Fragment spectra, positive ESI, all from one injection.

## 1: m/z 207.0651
207.065:999[C11H11O4+ (precursor)] 147.044:789[C9H7O2+ loss of C2H4O2] 175.039:773[C10H7O3+ loss of CH4O] 193.049:667[C10H9O4+ loss of CH2] 119.049:178[C8H7O+ loss of C3H4O3] 91.055:174[C7H7+ loss of C4H4O4] 165.055:168[C9H9O3+ loss of C2H2O] 179.070:72[C10H11O3+ loss of CO] 151.075:54[C9H11O2+ loss of C2O2] 148.052:38 119.086:37[C9H11+ loss of C2O4] 147.080:35
Annotation: The ion is C11H11O4+. (p = 1.00). Retention 20 s.

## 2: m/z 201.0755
127.039:999[C6H7O3+ loss of C3H6O2] 99.044:798[C5H7O2+ loss of C4H6O3] 109.029:343[C6H5O2+ loss of C3H8O3] 169.049:328[C8H9O4+ loss of CH4O] 151.039:242[C8H7O3+ loss of CH6O2] 123.044:139[C7H7O2+ loss of C2H6O3] 128.951:93 129.953:69 141.055:62[C7H9O3+ loss of C2H4O2] 177.956:58 155.975:48 131.974:47 135.945:45 90.948:44
Annotation: Likely formula C9H12O5 ([M+H]+, ion C9H13O5+). (p = 0.75). Retention 21 s.

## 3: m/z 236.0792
149.011:999[C5H6KN2O+ loss of C4H9NO] 236.079:840[C9H15KN3O2+ (precursor)] 162.043:327[C6H9KN3+ loss of C3H6O2] 177.066:168 176.058:157[C7H11KN3+ loss of C2H4O2] 192.089:97[C8H15KN3+ loss of CO2]
Annotation: The ion is C9H15KN3O2+. Another ion of the same compound would help confirm this. (p = 0.95). Retention 34 s.

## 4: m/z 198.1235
95.061:999[C5H7N2+ loss of C4H9NO2] 154.134:486[C8H16N3+ loss of CO2] 198.124:120[C9H16N3O2+ (precursor)]
Annotation: The ion is C9H16N3O2+. (p = 0.98). Retention 35 s.
Ranked candidates for C9H15N3O2 [M+H]+: Hercynine, C[N+](C)(C)C(Cc1cnc[nH]1)C(=O)[O-] (0.28); not listed (0.72)

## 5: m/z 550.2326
85.029:999[C4H5O2+] 145.049:937[C6H9O4+] 87.045:795[C4H7O2+] 127.039:599[C6H7O3+] 159.065:444[C7H11O4+] 97.029:401[C5H5O2+] 163.060:301[C6H11O5+] 91.039:118[C3H7O3+] 109.029:88[C6H5O2+] 231.138:83[C15H19O2+] 177.075:82[C7H13O5+] 249.148:76[C15H21O3+] 99.044:73[C5H7O2+] 122.027:61 205.122:54[C13H17O2+] 325.113:53[C12H21O10+] 161.132:47[C12H17+] 203.143:44[C14H19O+]
Annotation: Likely formula C20H36O16 ([M+NH4]+, ion C20H40NO16+). Class: Organooxygen compounds. (p = 0.99). Retention 38 s.

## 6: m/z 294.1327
294.133:999[C15H20NO5+ (precursor)] 208.097:417[C11H14NO3+ loss of C4H6O2] 87.044:221[C4H7O2+] 190.086:145[C11H12NO2+ loss of C4H8O3] 158.060:78[C10H8NO+ loss of C5H12O4] 132.102:34[C6H14NO2+ loss of C9H6O3] 114.092:22[C6H12NO+ loss of C9H8O4]
Annotation: The ion is C15H20NO5+. (p = 0.98). Retention 41 s.

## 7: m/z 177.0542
149.060:999[C9H9O2+ loss of CO] 177.054:641[C10H9O3+ (precursor)] 93.070:494[C7H9+ loss of C3O3] 121.065:291[C8H9O+ loss of C2O2] 91.055:195[C7H7+ loss of C3H2O3] 105.070:128[C8H9+ loss of C2O3] 95.049:85[C6H7O+ loss of C4H2O2] 159.044:82[C10H7O2+ loss of H2O] 128.951:65 131.049:56[C9H7O+ loss of CH2O2] 103.054:53[C8H7+ loss of C2H2O3]
Annotation: The ion is C10H9O3+. Class: Benzofurans. (p = 1.00). Retention 49 s.

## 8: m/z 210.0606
129.018:999[C5H5O4+ loss of CH7NO3] 157.013:384[C6H5O5+ loss of 2 H2O + NH3] 139.002:343 147.029:310[C5H7O5+ loss of CH5NO2] 175.023:116[C6H7O6+ loss of H2O + NH3] 178.058:93 111.008:87[C5H3O3+ loss of CH9NO4] 150.063:59 196.068:44
Annotation: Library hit: Citric acid; C6H8O7; [M+NH4]+; C(O)(CC(=O)O)(CC(=O)O)C(=O)O. Compound class: Organic acids and derivatives > Carboxylic acids and derivatives. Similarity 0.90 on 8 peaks. Retention 50 s.

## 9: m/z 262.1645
85.029:999[C4H5O2+ loss of C8H19NO3] 262.165:830[C12H24NO5+ (precursor)] 145.049:218[C6H9O4+ loss of C6H15NO] 185.081:42[C9H13O4+ loss of C3H11NO]
Annotation: Lipid: CAR 5:0;O (C12H23NO5, [M+H]+). Retention 50 s.

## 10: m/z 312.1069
312.107:999[C14H18NO7+ (precursor)] 280.081:339[C13H14NO6+ loss of CH4O] 262.071:118[C13H12NO5+ loss of CH6O2] 218.081:94[C12H12NO3+ loss of C2H6O4] 250.071:70[C12H12NO5+ loss of C2H6O2] 282.097:51[C13H16NO6+ loss of CH2O] 264.085:45 294.096:42 150.077:35 266.103:26[C13H16NO5+ loss of CH2O2] 97.028:23[C5H5O2+] 232.060:21[C12H10NO4+ loss of C2H8O3] 192.066:20[C10H10NO3+ loss of C4H8O4] 192.936:19 250.107:18[C13H16NO4+ loss of CH2O3] 165.169:17 196.040:17
Annotation: Tentative composition C14H18NO7+. (p = 0.75). Retention 52 s.

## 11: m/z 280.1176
280.118:999[C14H18NO5+ (precursor)] 194.081:457[C10H12NO3+ loss of C4H6O2] 87.044:272[C4H7O2+ loss of C10H11NO3] 176.071:151[C10H10NO2+ loss of C4H8O3] 158.060:25[C10H8NO+ loss of C4H10O4]
Annotation: The ion is C14H18NO5+. (p = 0.99). Retention 54 s.

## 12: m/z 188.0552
142.050:999[C6H8NO3+ loss of CH2O2] 170.045:276[C7H8NO4+ loss of H2O] 114.055:213[C5H8NO2+ loss of C2H2O3] 102.055:94[C4H8NO2+ loss of C3H2O3] 84.045:40[C4H6NO+ loss of C3H4O4]
Annotation: The ion is C7H10NO5+. Class: Carboxylic acids and derivatives. (p = 0.99). Retention 54 s.
Ranked candidates for C7H9NO5 [M+H]+: Macpca, O=C(O)CC(=O)NC1(C(=O)O)CC1 (0.22); not listed (0.78)

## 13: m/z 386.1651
97.029:999[C5H5O2+] 85.029:392[C4H5O2+] 145.049:211[C6H9O4+] 127.039:135[C6H7O3+] 115.039:75[C5H7O3+] 161.044:47
Annotation: Level 3: related to the [M+NH4]+ ion of Palatinose, OCC1OC(OCC2OC(O)(CO)C(O)C2O)C(O)C(O)C1O, with +C2H2 (+26.0157 Da). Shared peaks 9, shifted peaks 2. So [M+NH4]+ of C14H24O11. Probably C2H2 more (two carbons and a double bond); the site is not known. The formula is firmer than the structure. Retention 57 s.

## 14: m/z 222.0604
169.013:999[C7H5O5+ loss of 2 H2O + NH3] 143.034:767[C6H7O4+ loss of CH5NO3] 113.024:568[C5H5O3+ loss of C2H7NO4] 97.029:417[C5H5O2+ loss of C2H7NO5] 141.018:387[C6H5O4+ loss of CH7NO3] 190.050:253 123.008:200 125.024:186[C6H5O3+ loss of CH7NO4] 222.061:184[C7H12NO7+ (precursor)] 187.024:116[C7H7O6+ loss of H2O + NH3] 95.013:100[C5H3O2+ loss of C2H9NO5] 119.049:95 163.040:81 178.124:79 162.056:78 163.076:63 134.061:61 85.029:61[C4H5O2+ loss of C3H7NO5] 193.869:57 181.001:56 135.044:56 107.051:53 111.061:52 153.981:51 84.885:47 111.071:47
Annotation: Likely formula C7H8O7 ([M+NH4]+, ion C7H12NO7+). (p = 0.96). Retention 60 s.

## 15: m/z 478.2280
217.122:999[C14H17O2+] 245.117:887[C15H17O3+] 203.106:647[C13H15O2+] 263.127:544 235.132:218[C14H19O3+] 205.122:132[C13H17O2+] 199.112:53[C14H15O+] 175.112:50[C12H15O+] 189.128:48[C13H17O+]
Annotation: Likely formula C21H32O11 ([M+NH4]+, ion C21H36NO11+). (p = 0.95). Retention 62 s.

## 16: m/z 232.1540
85.029:999[C4H5O2+ loss of C7H17NO2] 232.154:344[C11H22NO4+ (precursor)] 173.081:139[C8H13O4+ loss of C3H9N] 190.986:46
Annotation: acylcarnitine; CAR 4:0; C11H21NO4; [M+H]+. Retention 72 s.

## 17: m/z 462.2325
247.132:999[C15H19O3+] 219.138:642[C14H19O2+] 201.127:346[C14H17O+] 217.122:123[C14H17O2+] 265.143:118[C15H21O4+ loss of C6H15NO6]
Annotation: Likely formula C21H32O10 ([M+NH4]+, ion C21H36NO10+). (p = 0.99). Retention 73 s.

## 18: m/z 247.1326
201.127:999[C14H17O+ loss of CH2O2] 219.138:689[C14H19O2+ loss of CO] 217.122:377[C14H17O2+ loss of CH2O] 247.132:241[C15H19O3+ (precursor)] 186.104:144[C13H14O+•] 173.133:138[C13H17+ loss of C2H2O3] 173.096:133[C12H13O+ loss of C3H6O2] 145.101:83[C11H13+ loss of C4H6O3] 124.087:59 229.122:48[C15H17O2+ loss of H2O] 159.081:47[C11H11O+ loss of C4H8O2] 86.097:46 131.086:41[C10H11+ loss of C5H8O3]
Annotation: The ion is C15H19O3+. (p = 1.00) Co-elutes with scan 17, which gives this ion as a fragment: possibly formed in the source. Retention 75 s.

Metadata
Organism or sample type: Stachytarpheta cayennensis
Mass spectrometer: Q Exactive
Material: plant
Extract: methanol-water (4:1)
Latitude and longitude as deposited: 21.63 N, 158.04 W
Method: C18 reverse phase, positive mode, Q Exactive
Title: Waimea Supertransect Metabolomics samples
